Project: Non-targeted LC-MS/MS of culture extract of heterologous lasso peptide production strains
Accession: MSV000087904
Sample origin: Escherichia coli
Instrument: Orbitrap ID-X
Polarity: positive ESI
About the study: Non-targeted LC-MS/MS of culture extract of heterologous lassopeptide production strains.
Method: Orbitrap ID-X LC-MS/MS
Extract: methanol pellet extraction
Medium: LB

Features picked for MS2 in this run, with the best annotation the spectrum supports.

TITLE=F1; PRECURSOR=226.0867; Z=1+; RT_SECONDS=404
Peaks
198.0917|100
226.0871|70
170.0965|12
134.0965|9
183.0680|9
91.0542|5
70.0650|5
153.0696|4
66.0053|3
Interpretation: C14H12NO2+; most likely C14H11NO2 as [M+H]+. No structure assigned. (p = 0.87).
Peak assignments: m/z 91.0542 C7H7+ loss of C7H5NO2 | m/z 170.0965 C12H12N+ loss of C2O2 | m/z 198.0917 C13H12NO+ loss of CO | m/z 226.0871 C14H12NO2+ (precursor)

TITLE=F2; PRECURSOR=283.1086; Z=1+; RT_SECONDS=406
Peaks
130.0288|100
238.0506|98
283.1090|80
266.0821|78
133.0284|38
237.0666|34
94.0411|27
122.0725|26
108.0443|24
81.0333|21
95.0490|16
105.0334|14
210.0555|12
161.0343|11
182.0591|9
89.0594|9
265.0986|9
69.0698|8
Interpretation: C16H15N2O3+; most likely C16H14N2O3 as [M+H]+. No structure assigned. (p = 0.91).
Peak assignments: m/z 69.0698 C5H9+ | m/z 81.0333 C5H5O+ | m/z 94.0411 C6H6O+• | m/z 95.0490 C6H7O+ loss of C10H8N2O2 | m/z 105.0334 C7H5O+ loss of C9H10N2O2 | m/z 108.0443 C6H6NO+ loss of C10H9NO2 | m/z 122.0725 C8H10O+• | m/z 133.0284 C8H5O2+ loss of C8H10N2O | m/z 161.0343 C8H5N2O2+ loss of C8H10O | m/z 182.0591 C12H8NO+ loss of C4H7NO2 | m/z 210.0555 C13H8NO2+ loss of C3H7NO | m/z 237.0666 C14H9N2O2+ loss of C2H6O | m/z 238.0506 C14H8NO3+ loss of C2H7N | m/z 266.0821 C16H12NO3+ loss of NH3 | m/z 283.1090 C16H15N2O3+ (precursor)

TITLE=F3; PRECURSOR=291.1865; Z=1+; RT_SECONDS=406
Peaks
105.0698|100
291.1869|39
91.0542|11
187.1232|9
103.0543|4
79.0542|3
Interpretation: Ion formula C20H23N2+; adduct and structure open. (p = 0.99).
Peak assignments: m/z 91.0542 C7H7+ | m/z 105.0698 C8H9+ loss of C12H14N2 | m/z 187.1232 C12H15N2+ loss of C8H8 | m/z 291.1869 C20H23N2+ (precursor)
Possible structures for C20H22N2 [M+H]+ (probability): 0.16 4-phenyl-1-(2-phenylethyl)piperidine-4-carbonitrile, N#CC1(c2ccccc2)CCN(CCc2ccccc2)CC1 | 0.84 none of these

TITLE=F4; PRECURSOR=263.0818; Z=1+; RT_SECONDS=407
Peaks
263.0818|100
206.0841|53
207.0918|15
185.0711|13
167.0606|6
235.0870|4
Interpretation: Ion formula C16H11N2O2+; adduct and structure open. (p = 0.99).
Peak assignments: m/z 167.0606 C11H7N2+ loss of C5H4O2 | m/z 206.0841 C14H10N2+• | m/z 207.0918 C14H11N2+ loss of C2O2 | m/z 235.0870 C15H11N2O+ loss of CO | m/z 263.0818 C16H11N2O2+ (precursor)

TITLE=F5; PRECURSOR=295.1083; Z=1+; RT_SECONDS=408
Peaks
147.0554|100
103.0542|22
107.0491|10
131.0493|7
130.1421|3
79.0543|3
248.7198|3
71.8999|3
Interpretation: C17H15N2O3+; most likely C17H14N2O3 as [M+H]+. No structure assigned. (p = 0.74).
Peak assignments: m/z 103.0542 C8H7+ loss of C9H8N2O3 | m/z 107.0491 C7H7O+ loss of C10H8N2O2 | m/z 131.0493 C9H7O+ loss of C8H8N2O2 | m/z 147.0554 C8H7N2O+ loss of C9H8O2

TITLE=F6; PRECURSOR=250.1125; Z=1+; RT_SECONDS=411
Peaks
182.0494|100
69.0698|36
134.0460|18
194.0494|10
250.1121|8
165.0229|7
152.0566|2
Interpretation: C11H16N5S+; most likely C11H15N5S as [M+H]+. No structure assigned. Likely class: Imidazopyrimidines. (p = 0.95).
Peak assignments: m/z 69.0698 C5H9+ loss of C6H7N5S | m/z 134.0460 C5H4N5+ loss of C6H12S | m/z 165.0229 C6H5N4S+ loss of C5H11N | m/z 182.0494 C6H8N5S+ loss of C5H8 | m/z 194.0494 C7H8N5S+ loss of C4H8 | m/z 250.1121 C11H16N5S+ (precursor)
Possible structures for C11H15N5S [M+H]+ (probability): 0.34 N-(3-methylbut-2-enyl)-2-methylsulfanyl-7H-purin-6-amine, CSc1nc(NCC=C(C)C)c2[nH]cnc2n1 | 0.66 none of these

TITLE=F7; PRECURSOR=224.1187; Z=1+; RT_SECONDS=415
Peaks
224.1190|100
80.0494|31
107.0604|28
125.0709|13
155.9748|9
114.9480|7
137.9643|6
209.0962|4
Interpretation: Ion formula C14H14N3+; adduct and structure open. (p = 0.96).
Peak assignments: m/z 80.0494 C5H6N+ loss of C9H8N2 | m/z 107.0604 C6H7N2+ loss of C8H7N | m/z 224.1190 C14H14N3+ (precursor)

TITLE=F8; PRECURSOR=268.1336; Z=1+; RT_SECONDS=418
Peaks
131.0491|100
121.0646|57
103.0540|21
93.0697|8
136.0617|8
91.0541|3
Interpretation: Ion formula C17H18NO2+; adduct and structure open. Likely class: Cinnamic acids and derivatives. (p = 1.00).
Peak assignments: m/z 93.0697 C7H9+ loss of C10H9NO2 | m/z 103.0540 C8H7+ loss of C9H11NO2 | m/z 121.0646 C8H9O+ loss of C9H9NO | m/z 131.0491 C9H7O+ loss of C8H11NO

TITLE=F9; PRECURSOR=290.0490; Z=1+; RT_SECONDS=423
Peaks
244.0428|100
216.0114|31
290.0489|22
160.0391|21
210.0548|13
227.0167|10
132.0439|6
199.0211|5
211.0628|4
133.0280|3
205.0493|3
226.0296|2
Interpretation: C14H12NO4S+; most likely C14H11NO4S as [M+H]+. No structure assigned. (p = 0.86).
Peak assignments: m/z 132.0439 C8H6NO+ loss of C6H6O3S | m/z 160.0391 C9H6NO2+ loss of C5H6O2S | m/z 199.0211 C12H7OS+ loss of C2H5NO3 | m/z 210.0548 C13H8NO2+ loss of CH4O2S | m/z 216.0114 C11H6NO2S+ loss of C3H6O2 | m/z 227.0167 C13H7O2S+ loss of CH5NO2 | m/z 244.0428 C13H10NO2S+ loss of CH2O2 | m/z 290.0489 C14H12NO4S+ (precursor)

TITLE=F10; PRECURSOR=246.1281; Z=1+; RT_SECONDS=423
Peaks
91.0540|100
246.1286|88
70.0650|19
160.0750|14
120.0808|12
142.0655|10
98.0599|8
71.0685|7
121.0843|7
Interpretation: Ion formula C18H16N+; adduct and structure open. (p = 0.99).
Peak assignments: m/z 70.0650 C4H8N+ loss of C14H8 | m/z 91.0540 C7H7+ loss of C11H9N | m/z 120.0808 C8H10N+ loss of C10H6 | m/z 142.0655 C10H8N+ loss of C8H8 | m/z 246.1286 C18H16N+ (precursor)
Possible structures (probability): 0.13 1-benzyl-4-phenylpyridin-1-ium, c1ccc(C[n+]2ccc(-c3ccccc3)cc2)cc1 as [M]+ | 0.04 3-phenyl-1-quinolin-2-ylpropan-1-ol, OC(CCc1ccccc1)c1ccc2ccccc2n1 as [M+H-H2O]+ | 0.83 none of these

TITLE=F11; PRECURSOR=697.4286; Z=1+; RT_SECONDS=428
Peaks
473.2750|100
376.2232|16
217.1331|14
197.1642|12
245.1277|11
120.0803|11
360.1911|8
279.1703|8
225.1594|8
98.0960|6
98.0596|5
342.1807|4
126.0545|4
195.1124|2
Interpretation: C37H57N6O7+; most likely C37H56N6O7 as [M+H]+. No structure assigned. (p = 0.95).
Peak assignments: m/z 98.0596 C5H8NO+ | m/z 98.0960 C6H12N+ | m/z 120.0803 C8H10N+ | m/z 197.1642 C11H21N2O+ | m/z 217.1331 C13H17N2O+ | m/z 225.1594 C12H21N2O2+ | m/z 245.1277 C14H17N2O2+ | m/z 279.1703 C15H23N2O3+ | m/z 342.1807 C19H24N3O3+ | m/z 360.1911 C19H26N3O4+ | m/z 376.2232 C20H30N3O4+ | m/z 473.2750 C25H37N4O5+

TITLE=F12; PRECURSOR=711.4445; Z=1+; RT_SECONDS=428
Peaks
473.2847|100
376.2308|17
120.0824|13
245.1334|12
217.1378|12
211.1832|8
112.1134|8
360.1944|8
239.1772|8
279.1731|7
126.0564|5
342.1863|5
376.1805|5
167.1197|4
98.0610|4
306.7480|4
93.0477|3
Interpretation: Unassigned.

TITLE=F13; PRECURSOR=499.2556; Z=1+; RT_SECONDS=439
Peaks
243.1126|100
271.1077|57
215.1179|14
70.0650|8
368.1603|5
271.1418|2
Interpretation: C26H35N4O6+; most likely C26H34N4O6 as [M+H]+. No structure assigned. (p = 0.98).
Peak assignments: m/z 70.0650 C4H8N+ | m/z 215.1179 C13H15N2O+ | m/z 243.1126 C14H15N2O2+ | m/z 271.1077 C15H15N2O3+ | m/z 368.1603 C20H22N3O4+ loss of C6H13NO2

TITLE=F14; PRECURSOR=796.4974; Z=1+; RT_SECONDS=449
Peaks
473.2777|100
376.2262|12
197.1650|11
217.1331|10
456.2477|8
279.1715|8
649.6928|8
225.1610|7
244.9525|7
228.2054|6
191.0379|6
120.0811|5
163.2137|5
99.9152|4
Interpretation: No annotation.

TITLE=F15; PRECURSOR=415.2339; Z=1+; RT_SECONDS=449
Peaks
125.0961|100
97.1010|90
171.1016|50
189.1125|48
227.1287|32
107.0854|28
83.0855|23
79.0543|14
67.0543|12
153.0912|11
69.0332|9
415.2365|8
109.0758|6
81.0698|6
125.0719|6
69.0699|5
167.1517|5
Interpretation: Ion formula C21H35O8+; adduct and structure open. (p = 0.96).
Peak assignments: m/z 67.0543 C5H7+ | m/z 69.0332 C4H5O+ | m/z 69.0699 C5H9+ | m/z 79.0543 C6H7+ | m/z 81.0698 C6H9+ | m/z 83.0855 C6H11+ | m/z 97.1010 C7H13+ | m/z 107.0854 C8H11+ | m/z 125.0961 C8H13O+ | m/z 153.0912 C9H13O2+ | m/z 171.1016 C9H15O3+ | m/z 189.1125 C9H17O4+ | m/z 415.2365 C21H35O8+ (precursor)

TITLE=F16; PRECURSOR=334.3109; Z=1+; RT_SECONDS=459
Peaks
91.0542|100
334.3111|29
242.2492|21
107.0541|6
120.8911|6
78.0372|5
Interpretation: Ion formula C22H40NO+; adduct and structure open. (p = 1.00).
Peak assignments: m/z 91.0542 C7H7+ | m/z 334.3111 C22H40NO+ (precursor)

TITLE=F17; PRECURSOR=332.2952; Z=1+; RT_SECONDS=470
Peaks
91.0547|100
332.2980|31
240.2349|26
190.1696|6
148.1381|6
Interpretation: Ion formula C22H38NO+; adduct and structure open. (p = 0.98).
Peak assignments: m/z 91.0547 C7H7+ | m/z 332.2980 C22H38NO+ (precursor)

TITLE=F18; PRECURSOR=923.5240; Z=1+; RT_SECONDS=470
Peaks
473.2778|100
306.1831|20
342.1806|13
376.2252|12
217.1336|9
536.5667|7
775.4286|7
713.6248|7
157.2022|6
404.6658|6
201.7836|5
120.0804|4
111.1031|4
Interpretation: No confident match or formula.

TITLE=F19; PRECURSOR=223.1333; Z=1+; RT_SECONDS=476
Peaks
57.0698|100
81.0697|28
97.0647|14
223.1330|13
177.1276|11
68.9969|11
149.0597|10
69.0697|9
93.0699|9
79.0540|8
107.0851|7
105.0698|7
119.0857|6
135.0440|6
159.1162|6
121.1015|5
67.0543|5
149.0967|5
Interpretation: Ion formula C13H19O3+; adduct and structure open. (p = 1.00).
Peak assignments: m/z 57.0698 C4H9+ loss of C9H10O3 | m/z 67.0543 C5H7+ loss of C8H12O3 | m/z 68.9969 C3HO2+ loss of C10H18O | m/z 69.0697 C5H9+ loss of C8H10O3 | m/z 79.0540 C6H7+ loss of C7H12O3 | m/z 81.0697 C6H9+ loss of C7H10O3 | m/z 93.0699 C7H9+ loss of C6H10O3 | m/z 97.0647 C6H9O+ loss of C7H10O2 | m/z 105.0698 C8H9+ loss of C5H10O3 | m/z 107.0851 C8H11+ loss of C5H8O3 | m/z 119.0857 C9H11+ loss of C4H8O3 | m/z 121.1015 C9H13+ loss of C4H6O3 | m/z 135.0440 C8H7O2+ loss of C5H12O | m/z 149.0597 C9H9O2+ loss of C4H10O | m/z 149.0967 C10H13O+ loss of C3H6O2 | m/z 159.1162 C12H15+ loss of CH2O2 + H2O | m/z 177.1276 C12H17O+ loss of CH2O2 | m/z 223.1330 C13H19O3+ (precursor)

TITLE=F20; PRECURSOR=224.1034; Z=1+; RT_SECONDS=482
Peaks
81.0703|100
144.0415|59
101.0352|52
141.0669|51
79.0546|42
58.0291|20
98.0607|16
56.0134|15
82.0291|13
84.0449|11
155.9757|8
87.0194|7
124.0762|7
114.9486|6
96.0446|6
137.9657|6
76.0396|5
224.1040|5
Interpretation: C10H14N3O3+; most likely C10H13N3O3 as [M+H]+. No structure assigned. (p = 0.97).
Peak assignments: m/z 56.0134 C2H2NO+ loss of C8H12N2O2 | m/z 58.0291 C2H4NO+ loss of C8H10N2O2 | m/z 76.0396 C2H6NO2+ loss of C8H8N2O | m/z 79.0546 C6H7+ loss of C4H7N3O3 | m/z 81.0703 C6H9+ loss of C4H5N3O3 | m/z 82.0291 C4H4NO+ loss of C6H10N2O2 | m/z 84.0449 C4H6NO+ loss of C6H8N2O2 | m/z 87.0194 C2H3N2O2+ loss of C8H11NO | m/z 96.0446 C5H6NO+ loss of C5H8N2O2 | m/z 98.0607 C5H8NO+ loss of C5H6N2O2 | m/z 101.0352 C3H5N2O2+ loss of C7H9NO | m/z 124.0762 C7H10NO+ loss of C3H4N2O2 | m/z 224.1040 C10H14N3O3+ (precursor)

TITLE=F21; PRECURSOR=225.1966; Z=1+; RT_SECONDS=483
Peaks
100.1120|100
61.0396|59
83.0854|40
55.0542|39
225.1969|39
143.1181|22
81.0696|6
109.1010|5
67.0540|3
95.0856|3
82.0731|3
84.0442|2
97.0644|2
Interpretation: Putatively Dicyclohexylurea (C13H24N2O, [M+H]+): O=C(NC1CCCCC1)NC1CCCCC1. Belongs to Organic acids and derivatives / Organic carbonic acids and derivatives.
Peak assignments: m/z 55.0542 C4H7+ loss of C9H18N2O | m/z 83.0854 C6H11+ (piece *C1CCCCC1) | m/z 100.1120 C6H14N+ (piece *NC1CCCCC1) | m/z 143.1181 C7H15N2O+ (piece *NC(=O)NC1CCCCC1) | m/z 225.1969 C13H25N2O+ (precursor)

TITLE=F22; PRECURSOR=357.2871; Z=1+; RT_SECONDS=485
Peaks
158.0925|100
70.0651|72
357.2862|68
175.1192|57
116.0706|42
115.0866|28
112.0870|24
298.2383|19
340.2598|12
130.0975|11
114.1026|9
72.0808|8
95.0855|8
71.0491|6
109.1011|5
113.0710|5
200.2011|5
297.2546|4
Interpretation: [M+H]+ of Arg-C12:0 (C18H36N4O3); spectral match. CCCCCCCCCCCC(=O)NC(CCCN=C(N)N)C(=O)O Branching and double-bond position are not determined by this spectrum.
Peak assignments: m/z 70.0651 C4H8N+ | m/z 71.0491 C4H7O+ | m/z 72.0808 C4H10N+ | m/z 95.0855 C7H11+ | m/z 109.1011 C8H13+ | m/z 112.0870 C5H10N3+ | m/z 113.0710 C5H9N2O+ | m/z 114.1026 C5H12N3+ | m/z 115.0866 C5H11N2O+ | m/z 116.0706 C5H10NO2+ | m/z 130.0975 C5H12N3O+ | m/z 158.0925 C6H12N3O2+ loss of C12H25NO | m/z 175.1192 C6H15N4O2+ loss of C12H22O | m/z 200.2011 C12H26NO+ loss of C6H11N3O2 | m/z 297.2546 C17H33N2O2+ loss of CH4N2O | m/z 298.2383 C17H32NO3+ loss of CH5N3 | m/z 340.2598 C18H34N3O3+ loss of NH3 | m/z 357.2862 C18H37N4O3+ (precursor)

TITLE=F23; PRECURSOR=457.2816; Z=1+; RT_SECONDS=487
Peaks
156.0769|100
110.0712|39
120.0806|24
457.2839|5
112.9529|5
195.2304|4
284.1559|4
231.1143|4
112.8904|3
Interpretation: C25H37N4O4+; most likely C25H36N4O4 as [M+H]+. No structure assigned. Likely class: Carboxylic acids and derivatives. (p = 0.99).
Peak assignments: m/z 110.0712 C5H8N3+ | m/z 120.0806 C8H10N+ | m/z 156.0769 C6H10N3O2+ | m/z 457.2839 C25H37N4O4+ (precursor)
Possible structures for C25H36N4O4 [M+H]+ (probability): 0.15 CCCCCCCCCC(=O)NC(Cc1ccccc1)C(=O)NC(Cc1cnc[nH]1)C(=O)O (in silico) | 0.07 CCCCCCCCCC(=O)NC(Cc1cnc[nH]1)C(=O)NC(Cc1ccccc1)C(=O)O (in silico) | 0.78 none of these

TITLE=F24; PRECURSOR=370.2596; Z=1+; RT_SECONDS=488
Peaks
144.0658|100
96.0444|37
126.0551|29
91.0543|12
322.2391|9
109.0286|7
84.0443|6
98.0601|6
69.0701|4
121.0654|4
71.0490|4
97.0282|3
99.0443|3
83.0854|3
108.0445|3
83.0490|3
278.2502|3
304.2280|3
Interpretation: Ion formula C20H36NO5+; adduct and structure open. (p = 1.00).
Peak assignments: m/z 69.0701 C5H9+ | m/z 84.0443 C4H6NO+ | m/z 91.0543 C7H7+ | m/z 96.0444 C5H6NO+ | m/z 98.0601 C5H8NO+ | m/z 109.0286 C6H5O2+ | m/z 126.0551 C6H8NO2+ | m/z 144.0658 C6H10NO3+

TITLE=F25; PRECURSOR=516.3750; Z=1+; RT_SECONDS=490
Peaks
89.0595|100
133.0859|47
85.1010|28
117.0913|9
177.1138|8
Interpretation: C24H54NO10+; most likely C24H50O10 as [M+NH4]+. No structure assigned. (p = 0.98).
Peak assignments: m/z 85.1010 C6H13+ | m/z 89.0595 C4H9O2+ | m/z 117.0913 C6H13O2+ | m/z 133.0859 C6H13O3+
Possible structures for C24H50O10 [M+NH4]+ (probability): 0.47 CCCCCCOCCOCCOCCOCCOCCOCCOCCOCCOCCO | 0.03 CCC(C)CCOCCOCCOCCOCCOCCOCCOCCOCCOCCO (in silico) | 0.50 none of these

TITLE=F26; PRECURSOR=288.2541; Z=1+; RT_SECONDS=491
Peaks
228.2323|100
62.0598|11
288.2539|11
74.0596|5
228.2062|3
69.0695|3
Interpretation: Ion formula C16H34NO3+; adduct and structure open. (p = 0.99).
Peak assignments: m/z 62.0598 C2H8NO+ | m/z 74.0596 C3H8NO+ | m/z 228.2323 C14H30NO+ loss of C2H4O2 | m/z 288.2539 C16H34NO3+ (precursor)

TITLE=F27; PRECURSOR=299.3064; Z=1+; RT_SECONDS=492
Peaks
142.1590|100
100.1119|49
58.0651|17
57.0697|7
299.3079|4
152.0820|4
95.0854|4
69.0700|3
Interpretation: Ion formula C18H39N2O+; adduct and structure open. (p = 0.90).
Peak assignments: m/z 57.0697 C4H9+ | m/z 58.0651 C3H8N+ | m/z 100.1119 C6H14N+ loss of C12H25NO | m/z 142.1590 C9H20N+ loss of C9H19NO | m/z 299.3079 C18H39N2O+ (precursor)

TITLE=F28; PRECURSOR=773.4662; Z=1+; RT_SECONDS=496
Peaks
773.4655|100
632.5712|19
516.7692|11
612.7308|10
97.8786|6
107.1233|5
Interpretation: Unknown.

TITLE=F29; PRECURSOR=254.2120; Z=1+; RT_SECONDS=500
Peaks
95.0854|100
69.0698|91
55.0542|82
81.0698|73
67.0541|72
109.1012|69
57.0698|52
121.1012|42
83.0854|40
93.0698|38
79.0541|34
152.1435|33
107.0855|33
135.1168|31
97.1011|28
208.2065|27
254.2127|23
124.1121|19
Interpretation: Ion formula C15H28NO2+; adduct and structure open. (p = 0.99).
Peak assignments: m/z 55.0542 C4H7+ loss of C11H21NO2 | m/z 57.0698 C4H9+ loss of C11H19NO2 | m/z 67.0541 C5H7+ loss of C10H21NO2 | m/z 69.0698 C5H9+ loss of C10H19NO2 | m/z 79.0541 C6H7+ loss of C9H21NO2 | m/z 81.0698 C6H9+ loss of C9H19NO2 | m/z 83.0854 C6H11+ loss of C9H17NO2 | m/z 93.0698 C7H9+ loss of C8H19NO2 | m/z 95.0854 C7H11+ loss of C8H17NO2 | m/z 97.1011 C7H13+ loss of C8H15NO2 | m/z 107.0855 C8H11+ loss of C7H17NO2 | m/z 109.1012 C8H13+ loss of C7H15NO2 | m/z 121.1012 C9H13+ loss of C6H15NO2 | m/z 124.1121 C8H14N+ loss of C7H14O2 | m/z 135.1168 C10H15+ loss of C5H13NO2 | m/z 152.1435 C10H18N+ loss of C5H10O2 | m/z 208.2065 C14H26N+ loss of CH2O2 | m/z 254.2127 C15H28NO2+ (precursor)
